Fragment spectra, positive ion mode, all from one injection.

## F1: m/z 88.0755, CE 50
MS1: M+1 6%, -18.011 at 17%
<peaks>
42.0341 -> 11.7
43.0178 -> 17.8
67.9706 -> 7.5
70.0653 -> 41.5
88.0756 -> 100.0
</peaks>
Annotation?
The ion is C4H10NO+. Possibly formed in the source. Confidence 1.00. Retention time: 10.7 min.
Peaks: 42.0341 C2H4N+ loss of C2H6O | 43.0178 C2H3O+ loss of C2H7N | 70.0653 C4H8N+ loss of H2O | 88.0756 precursor

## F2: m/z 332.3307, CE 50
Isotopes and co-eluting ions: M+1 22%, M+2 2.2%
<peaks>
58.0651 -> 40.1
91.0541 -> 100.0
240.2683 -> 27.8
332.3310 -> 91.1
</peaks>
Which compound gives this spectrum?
[M]+ of C23H42N: Benzyl-dimethyl-tetradecylammonium, CCCCCCCCCCCCCC[N+](C)(C)Cc1ccccc1, or an isomer much like it. Likely class: Benzene and substituted derivatives. Confidence 0.97. Retention time: 10.7 min.
Candidates for C23H42N [M]+, with the chance of each: Benzyl-dimethyl-tetradecylammonium, CCCCCCCCCCCCCC[N+](C)(C)Cc1ccccc1: 0.97 | other: 0.03
Peaks: 58.0651 C3H8N+ | 91.0541 C7H7+ | 240.2683 C16H34N+ loss of C7H8 | 332.3310 precursor

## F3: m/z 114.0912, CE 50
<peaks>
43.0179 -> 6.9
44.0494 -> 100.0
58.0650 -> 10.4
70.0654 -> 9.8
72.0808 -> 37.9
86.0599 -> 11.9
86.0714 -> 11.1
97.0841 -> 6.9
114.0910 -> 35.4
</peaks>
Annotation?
The ion is C6H12NO+. Confidence 0.97. Retention time: 10.7 min.
Peaks: 43.0179 C2H3O+ loss of C4H9N | 44.0494 C2H6N+ loss of C4H6O | 58.0650 C3H8N+ loss of C3H4O | 70.0654 C4H8N+ loss of C2H4O | 72.0808 C4H10N+ loss of C2H2O | 86.0599 C4H8NO+ loss of C2H4 | 114.0910 precursor

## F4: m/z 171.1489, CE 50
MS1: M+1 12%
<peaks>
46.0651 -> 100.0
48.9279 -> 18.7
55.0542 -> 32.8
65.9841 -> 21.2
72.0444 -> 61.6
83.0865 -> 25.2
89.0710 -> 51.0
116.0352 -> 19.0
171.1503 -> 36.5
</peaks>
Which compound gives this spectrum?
C9H18N2O, seen as [M+H]+; assigned to 3-Cyclohexyl-1,1-dimethylurea, CN(C)C(=O)NC1CCCCC1. Likely class: Organic carbonic acids and derivatives. Confidence 0.91. Retention time: 10.7 min.
Candidates for C9H18N2O [M+H]+, with the chance of each: 3-Cyclohexyl-1,1-dimethylurea, CN(C)C(=O)NC1CCCCC1: 0.91 | other: 0.09
Peaks: 46.0651 C2H8N+ loss of C7H11NO | 55.0542 C4H7+ loss of C5H12N2O | 72.0444 C3H6NO+ loss of C6H13N | 89.0710 C3H9N2O+ loss of C6H10 | 171.1503 precursor

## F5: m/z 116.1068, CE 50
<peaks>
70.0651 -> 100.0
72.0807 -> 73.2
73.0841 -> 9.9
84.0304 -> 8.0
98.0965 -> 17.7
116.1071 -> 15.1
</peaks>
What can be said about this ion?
The ion is C6H14NO+. Confidence 1.00. Retention time: 10.7 min.
Peaks: 70.0651 C4H8N+ loss of C2H6O | 72.0807 C4H10N+ loss of C2H4O | 98.0965 C6H12N+ loss of H2O | 116.1071 precursor

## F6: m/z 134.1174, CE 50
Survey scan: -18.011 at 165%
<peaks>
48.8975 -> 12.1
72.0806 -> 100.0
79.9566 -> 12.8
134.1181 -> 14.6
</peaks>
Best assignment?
Ion C6H16NO2+, likely [M+H]+ of C6H15NO2; structure open. Confidence 0.90. Retention time: 10.7 min.
Candidates for C6H15NO2 [M+H]+, with the chance of each: 2-(2-(Dimethylamino)ethoxy)ethanol, CN(C)CCOCCO: 0.15 | other: 0.85
Peaks: 72.0806 C4H10N+ loss of C2H6O2 | 134.1181 precursor

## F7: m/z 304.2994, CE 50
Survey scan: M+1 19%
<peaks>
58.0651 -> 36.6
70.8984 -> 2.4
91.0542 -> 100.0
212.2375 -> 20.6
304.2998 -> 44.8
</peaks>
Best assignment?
[M]+ of C21H38N: Benzododecinium, CCCCCCCCCCCC[N+](C)(C)Cc1ccccc1, or an isomer much like it. Likely class: Benzene and substituted derivatives. Confidence 0.97. Retention time: 10.7 min.
Candidates for C21H38N [M]+, with the chance of each: Benzododecinium, CCCCCCCCCCCC[N+](C)(C)Cc1ccccc1: 0.97 | other: 0.03
Peaks: 58.0651 C3H8N+ | 91.0542 C7H7+ | 212.2375 C14H30N+ loss of C7H8 | 304.2998 precursor

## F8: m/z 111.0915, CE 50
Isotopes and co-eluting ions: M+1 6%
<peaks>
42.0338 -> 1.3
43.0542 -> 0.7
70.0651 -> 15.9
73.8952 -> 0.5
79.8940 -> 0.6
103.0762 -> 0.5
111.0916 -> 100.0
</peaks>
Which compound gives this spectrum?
The ion is C6H11N2+. Confidence 0.98. Retention time: 10.7 min.
Peaks: 42.0338 C2H4N+ loss of C4H7N | 43.0542 C3H7+ loss of C3H4N2 | 70.0651 C4H8N+ loss of C2H3N | 111.0916 precursor

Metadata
Mass spectrometer: Thermo Orbitrap Exploris 240
Run type: pooled QC
Run details: material: Red blood cells; chromatography: HILIC; Atlantis Premier BEH Z-HILIC (100 x 2.1mm, 1.7um)
Data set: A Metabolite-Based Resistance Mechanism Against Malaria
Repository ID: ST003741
